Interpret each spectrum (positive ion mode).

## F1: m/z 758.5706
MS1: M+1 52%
add_peak(184.0737, 1000) = C5H15NO4P+; add_peak(86.0974, 58) = C5H12N+; add_peak(60.9793, 48)
Best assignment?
PC 34:2, C42H80NO8P, [M+H]+; phosphatidylcholine by its class-specific fragments. Only the total of carbons and double bonds is known. Retention time: 0.2 min.

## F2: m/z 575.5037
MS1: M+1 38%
add_peak(575.5052, 1000) = precursor; add_peak(95.0860, 852) = C7H11+; add_peak(81.0704, 740) = C6H9+; add_peak(214.9261, 650); add_peak(109.1013, 527) = C8H13+; add_peak(67.0550, 460) = C5H7+; add_peak(83.0860, 442) = C6H11+; add_peak(57.0705, 424) = C4H9+; add_peak(71.0860, 421) = C5H11+; add_peak(69.0704, 301) = C5H9+; add_peak(123.1170, 284) = C9H15+; add_peak(85.1015, 199) = C6H13+; add_peak(55.0549, 198) = C4H7+; add_peak(60.9274, 198); add_peak(97.1015, 192) = C7H13+; add_peak(137.1326, 180) = C10H17+; add_peak(121.1012, 173) = C9H13+; add_peak(263.2366, 150); add_peak(135.1173, 144) = C10H15+; add_peak(214.9507, 134); add_peak(93.0704, 130) = C7H9+; add_peak(79.0549, 97) = C6H7+; add_peak(243.1286, 91); add_peak(373.4612, 89); add_peak(119.0858, 86) = C9H11+; add_peak(88.8703, 76)
Identity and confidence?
Ion C37H67O4+, likely [M+H-H2O]+ of C37H68O5; structure open. (p = 0.91). Retention time: 0.5 min.

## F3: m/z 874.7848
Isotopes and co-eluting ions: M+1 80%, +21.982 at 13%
add_peak(215.0717, 1000) = C13H11O3+; add_peak(577.5172, 842); add_peak(601.5186, 762); add_peak(575.5062, 724) = C37H67O4+; add_peak(81.0704, 426) = C6H9+; add_peak(95.0861, 411) = C7H11+; add_peak(67.0551, 322) = C5H7+; add_peak(60.8962, 243); add_peak(83.0861, 235) = C6H11+; add_peak(135.1175, 182) = C10H15+; add_peak(85.1016, 178) = C6H13+; add_peak(93.0710, 173) = C7H9+; add_peak(109.1015, 173) = C8H13+; add_peak(590.0463, 166); add_peak(69.0705, 161) = C5H9+; add_peak(71.0863, 156) = C5H11+; add_peak(265.2538, 155) = C18H33O+; add_peak(97.1014, 136) = C7H13+; add_peak(400.7979, 128)
What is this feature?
Lipid: TG 52:3 (C55H100O6, [M+NH4]+). Only the total of carbons and double bonds is known. Retention time: 2.0 min.

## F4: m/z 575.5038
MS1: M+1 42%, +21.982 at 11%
add_peak(95.0860, 1000) = C7H11+; add_peak(575.5033, 954) = precursor; add_peak(214.9359, 785); add_peak(67.0549, 722) = C5H7+; add_peak(81.0703, 709) = C6H9+; add_peak(57.0706, 576) = C4H9+; add_peak(109.1012, 572) = C8H13+; add_peak(83.0858, 423) = C6H11+; add_peak(85.1017, 329) = C6H13+; add_peak(71.0861, 321) = C5H11+; add_peak(69.0703, 320) = C5H9+; add_peak(135.1166, 271) = C10H15+; add_peak(97.1015, 267) = C7H13+; add_peak(123.1170, 239) = C9H15+; add_peak(60.9267, 201); add_peak(263.2362, 185); add_peak(121.1017, 175) = C9H13+; add_peak(239.2361, 172); add_peak(93.0703, 158) = C7H9+; add_peak(107.0857, 157) = C8H11+; add_peak(302.2072, 153); add_peak(161.1323, 117) = C12H17+; add_peak(119.0857, 116) = C9H11+; add_peak(357.0290, 112); add_peak(517.2612, 104); add_peak(154.8214, 102); add_peak(137.1320, 100) = C10H17+; add_peak(79.0549, 96) = C6H7+; add_peak(55.0549, 94) = C4H7+
What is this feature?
Ion C37H67O4+, likely [M+H-H2O]+ of C37H68O5; structure open. (p = 0.92). Retention time: 2.7 min.

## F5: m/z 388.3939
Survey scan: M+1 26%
add_peak(388.3939, 1000) = precursor; add_peak(91.0547, 208) = C7H7+; add_peak(296.3312, 179) = C20H42N+ loss of C7H8; add_peak(214.9029, 82); add_peak(58.0658, 69) = C3H8N+; add_peak(89.0601, 16); add_peak(60.9431, 13); add_peak(182.1826, 10)
What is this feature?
[M]+ of C27H50N: N-Benzyldimethylstearyl ammonium, CCCCCCCCCCCCCCCCCC[N+](C)(C)Cc1ccccc1, or an isomer much like it. (p = 0.95). Retention time: 4.4 min.
Candidates for C27H50N [M]+, with the chance of each: N-Benzyldimethylstearyl ammonium, CCCCCCCCCCCCCCCCCC[N+](C)(C)Cc1ccccc1, p=0.95 | none of these, p=0.05

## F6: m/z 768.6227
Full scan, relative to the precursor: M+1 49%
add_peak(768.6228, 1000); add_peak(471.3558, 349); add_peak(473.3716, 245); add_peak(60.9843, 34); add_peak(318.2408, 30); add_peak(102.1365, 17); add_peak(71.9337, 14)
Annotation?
Not annotated. Retention time: 4.8 min.

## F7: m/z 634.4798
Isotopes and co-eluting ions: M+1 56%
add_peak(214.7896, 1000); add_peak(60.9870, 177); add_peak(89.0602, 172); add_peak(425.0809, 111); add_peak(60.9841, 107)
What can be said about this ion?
Unassigned. Retention time: 5.8 min.

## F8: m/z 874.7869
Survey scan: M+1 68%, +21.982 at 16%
add_peak(575.5024, 1000); add_peak(577.5199, 888) = C37H69O4+; add_peak(601.5190, 860) = C39H69O4+; add_peak(184.0737, 643); add_peak(95.0861, 584) = C7H11+; add_peak(81.0705, 482) = C6H9+; add_peak(109.1020, 375) = C8H13+; add_peak(67.0550, 328) = C5H7+; add_peak(83.0860, 315) = C6H11+; add_peak(69.0707, 268) = C5H9+; add_peak(71.0862, 263) = C5H11+; add_peak(121.1016, 218) = C9H13+; add_peak(227.2000, 198); add_peak(123.1173, 195) = C9H15+; add_peak(85.1020, 184) = C6H13+; add_peak(89.0607, 168); add_peak(135.1171, 149) = C10H15+; add_peak(263.2382, 149) = C18H31O+; add_peak(447.2793, 135); add_peak(133.0870, 133); add_peak(107.0858, 130) = C8H11+; add_peak(304.2342, 127); add_peak(402.0161, 124); add_peak(265.8996, 121); add_peak(239.2393, 121); add_peak(97.1017, 120) = C7H13+; add_peak(131.0694, 118); add_peak(60.9097, 115); add_peak(73.9918, 93)
Identity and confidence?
triacylglycerol; TG 52:3; C55H100O6; [M+NH4]+. Retention time: 6.8 min.

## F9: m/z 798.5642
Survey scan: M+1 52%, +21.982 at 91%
add_peak(184.0735, 1000) = C5H15NO4P+; add_peak(86.0970, 67) = C5H12N+
Best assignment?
[M+H]+ of PC 36:4;O, C44H80NO9P. (p = 0.98). Retention time: 6.9 min.

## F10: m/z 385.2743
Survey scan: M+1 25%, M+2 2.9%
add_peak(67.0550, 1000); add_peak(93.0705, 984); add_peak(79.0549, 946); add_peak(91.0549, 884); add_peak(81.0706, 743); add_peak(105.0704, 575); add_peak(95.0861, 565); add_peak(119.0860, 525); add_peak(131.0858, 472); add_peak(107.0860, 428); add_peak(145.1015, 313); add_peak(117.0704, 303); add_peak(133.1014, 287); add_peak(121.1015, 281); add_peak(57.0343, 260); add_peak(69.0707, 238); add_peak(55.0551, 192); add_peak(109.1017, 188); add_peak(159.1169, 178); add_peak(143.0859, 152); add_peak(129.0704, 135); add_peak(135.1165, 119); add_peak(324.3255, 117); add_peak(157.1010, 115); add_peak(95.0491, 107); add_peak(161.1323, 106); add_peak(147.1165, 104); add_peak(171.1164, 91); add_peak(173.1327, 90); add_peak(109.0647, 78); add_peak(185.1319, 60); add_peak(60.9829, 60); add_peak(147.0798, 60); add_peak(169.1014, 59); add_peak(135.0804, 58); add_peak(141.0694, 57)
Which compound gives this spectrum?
Unknown. Retention time: 7.1 min.

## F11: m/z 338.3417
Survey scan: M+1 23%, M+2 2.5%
add_peak(338.3416, 1000) = precursor; add_peak(97.1016, 432) = C7H13+; add_peak(83.0861, 425) = C6H11+; add_peak(69.0706, 323) = C5H9+; add_peak(321.3148, 302); add_peak(303.3044, 282); add_peak(57.0706, 281) = C4H9+; add_peak(95.0860, 277) = C7H11+; add_peak(81.0705, 240) = C6H9+; add_peak(71.0862, 234) = C5H11+; add_peak(111.1172, 232) = C8H15+; add_peak(109.1014, 219) = C8H13+; add_peak(135.1171, 209) = C10H15+; add_peak(114.0917, 173) = C6H12NO+; add_peak(149.1324, 169) = C11H17+; add_peak(121.1014, 164) = C9H13+; add_peak(85.1017, 151) = C6H13+; add_peak(128.1073, 121) = C7H14NO+; add_peak(111.0809, 119) = C7H11O+; add_peak(100.0760, 118) = C5H10NO+; add_peak(55.0549, 113) = C4H7+; add_peak(125.0961, 106) = C8H13O+; add_peak(97.0651, 101) = C6H9O+; add_peak(163.1484, 94) = C12H19+; add_peak(123.1170, 89) = C9H15+; add_peak(67.0549, 89) = C5H7+; add_peak(139.1116, 88) = C9H15O+; add_peak(107.0858, 80) = C8H11+; add_peak(125.1321, 78) = C9H17+; add_peak(142.1223, 66) = C8H16NO+; add_peak(86.0605, 64) = C4H8NO+; add_peak(156.1384, 59) = C9H18NO+; add_peak(93.0699, 59) = C7H9+; add_peak(137.1324, 56) = C10H17+; add_peak(177.1640, 52) = C13H21+; add_peak(153.1274, 51)
Which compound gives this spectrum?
[M+H]+ of FA 22:1 amide, C22H43NO; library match, given at the level the spectrum supports. Double-bond position and branching are not determined. Retention time: 7.3 min.

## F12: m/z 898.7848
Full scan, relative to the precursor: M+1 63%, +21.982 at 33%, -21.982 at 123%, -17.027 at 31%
add_peak(601.5192, 1000) = C39H69O4+; add_peak(599.5037, 496) = C39H67O4+; add_peak(81.0705, 476) = C6H9+; add_peak(95.0860, 417) = C7H11+; add_peak(67.0549, 345) = C5H7+; add_peak(109.1016, 226) = C8H13+; add_peak(121.1013, 197) = C9H13+; add_peak(83.0862, 184) = C6H11+; add_peak(123.1170, 167) = C9H15+; add_peak(135.1173, 161) = C10H15+; add_peak(69.0706, 151) = C5H9+; add_peak(93.0702, 148) = C7H9+; add_peak(263.2367, 147); add_peak(97.1020, 145) = C7H13+; add_peak(107.0862, 125) = C8H11+; add_peak(79.0549, 124) = C6H7+; add_peak(265.2527, 114) = C18H33O+; add_peak(577.5184, 103); add_peak(149.1328, 98) = C11H17+; add_peak(339.2906, 83) = C21H39O3+; add_peak(133.1013, 77) = C10H13+; add_peak(163.1487, 76) = C12H19+; add_peak(119.0861, 76) = C9H11+; add_peak(147.1168, 72) = C11H15+; add_peak(71.0863, 69) = C5H11+; add_peak(625.5148, 66); add_peak(575.5019, 66); add_peak(203.1793, 64) = C15H23+; add_peak(175.1486, 62) = C13H19+; add_peak(105.0703, 59) = C8H9+; add_peak(91.0545, 59) = C7H7+; add_peak(137.1331, 57) = C10H17+; add_peak(161.1329, 57) = C12H17+; add_peak(111.1176, 56) = C8H15+; add_peak(85.1019, 54) = C6H13+; add_peak(245.2283, 50) = C18H29+
Annotation?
[M+NH4]+ of TG 54:5, C57H100O6 (rule-based lipid annotation). Only the total of carbons and double bonds is known. Retention time: 7.5 min.

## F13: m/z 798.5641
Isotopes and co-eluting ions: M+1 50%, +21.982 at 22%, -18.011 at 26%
add_peak(184.0733, 1000) = C5H15NO4P+; add_peak(86.0968, 82) = C5H12N+
What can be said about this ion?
[M+H]+ of PC 36:4;O, C44H80NO9P. (p = 0.97). Retention time: 7.5 min.

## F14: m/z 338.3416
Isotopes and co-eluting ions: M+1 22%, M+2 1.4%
add_peak(338.3419, 1000) = precursor; add_peak(83.0860, 489) = C6H11+; add_peak(97.1015, 449) = C7H13+; add_peak(69.0705, 413) = C5H9+; add_peak(81.0704, 338) = C6H9+; add_peak(321.3154, 327) = C22H41O+ loss of NH3; add_peak(95.0859, 313) = C7H11+; add_peak(57.0706, 312) = C4H9+; add_peak(109.1015, 253) = C8H13+; add_peak(303.3048, 234) = C22H39+ loss of H2O + NH3; add_peak(135.1169, 222) = C10H15+; add_peak(111.1172, 212) = C8H15+; add_peak(71.0861, 204) = C5H11+; add_peak(67.0548, 199) = C5H7+; add_peak(114.0915, 183) = C6H12NO+; add_peak(121.1012, 165) = C9H13+; add_peak(55.0549, 163) = C4H7+; add_peak(149.1326, 158) = C11H17+; add_peak(100.0762, 150) = C5H10NO+; add_peak(123.1169, 143) = C9H15+; add_peak(128.1070, 120) = C7H14NO+; add_peak(85.1016, 119) = C6H13+; add_peak(111.0807, 113) = C7H11O+; add_peak(97.0653, 112) = C6H9O+; add_peak(163.1484, 110) = C12H19+; add_peak(93.0702, 94) = C7H9+; add_peak(107.0860, 94) = C8H11+; add_peak(125.1328, 78) = C9H17+; add_peak(139.1121, 78) = C9H15O+; add_peak(125.0964, 77) = C8H13O+; add_peak(142.1229, 74) = C8H16NO+; add_peak(177.1641, 64) = C13H21+; add_peak(86.0607, 62) = C4H8NO+; add_peak(156.1384, 61) = C9H18NO+; add_peak(57.0341, 61); add_peak(137.1325, 55) = C10H17+
Annotation?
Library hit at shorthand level: FA 22:1 amide | C22H43NO | [M+H]+. Retention time: 7.7 min.

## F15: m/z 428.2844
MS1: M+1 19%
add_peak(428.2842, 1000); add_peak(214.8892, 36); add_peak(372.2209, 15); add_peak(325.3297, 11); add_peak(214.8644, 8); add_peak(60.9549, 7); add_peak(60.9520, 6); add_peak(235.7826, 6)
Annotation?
Not annotated. Retention time: 8.0 min.

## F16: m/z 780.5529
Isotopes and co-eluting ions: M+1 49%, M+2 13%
add_peak(184.0734, 1000) = C5H15NO4P+; add_peak(86.0969, 82) = C5H12N+
Identity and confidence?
Level 3: PC 36:5 | C44H78NO8P | [M+H]+. Only the total of carbons and double bonds is known. Retention time: 8.6 min.

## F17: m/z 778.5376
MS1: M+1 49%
add_peak(184.0733, 1000) = C5H15NO4P+; add_peak(86.0970, 69) = C5H12N+
Which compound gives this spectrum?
PC 36:6, C44H76NO8P, [M+H]+; phosphatidylcholine by its class-specific fragments. Sum composition; the individual chains are not resolved. Retention time: 8.6 min.

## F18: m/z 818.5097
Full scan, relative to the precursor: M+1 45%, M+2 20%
add_peak(162.9558, 1000) = C2H5KO4P+; add_peak(184.0733, 883); add_peak(86.0969, 624) = C5H12N+; add_peak(759.4359, 364) = C41H69KO8P+ loss of C3H9N; add_peak(635.4429, 87) = C32H69KO7P+; add_peak(71.0735, 62); add_peak(60.9845, 61); add_peak(125.0003, 53)
Which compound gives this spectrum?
[M+K]+ of PC 36:5, C44H78NO8P. This ion alone may not settle the call. (p = 0.93). Retention time: 8.9 min.

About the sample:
Sample origin: Mus musculus
Mass spectrometer: Thermo Q Exactive HF-X Orbitrap
Study design: Mice carrying the p53 K316P mutation, which shifts p53 toward the cytoplasm, show higher liver lipid levels. Liver lipidomics compared four wild type and four K316P mutant mice to probe the mechanism.
Strain: C57BL/6J
Material: liver
Method: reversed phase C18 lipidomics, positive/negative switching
Extract: water/methanol/MTBE liquid-liquid partition
Genotype: p53 K316P mutant
Title: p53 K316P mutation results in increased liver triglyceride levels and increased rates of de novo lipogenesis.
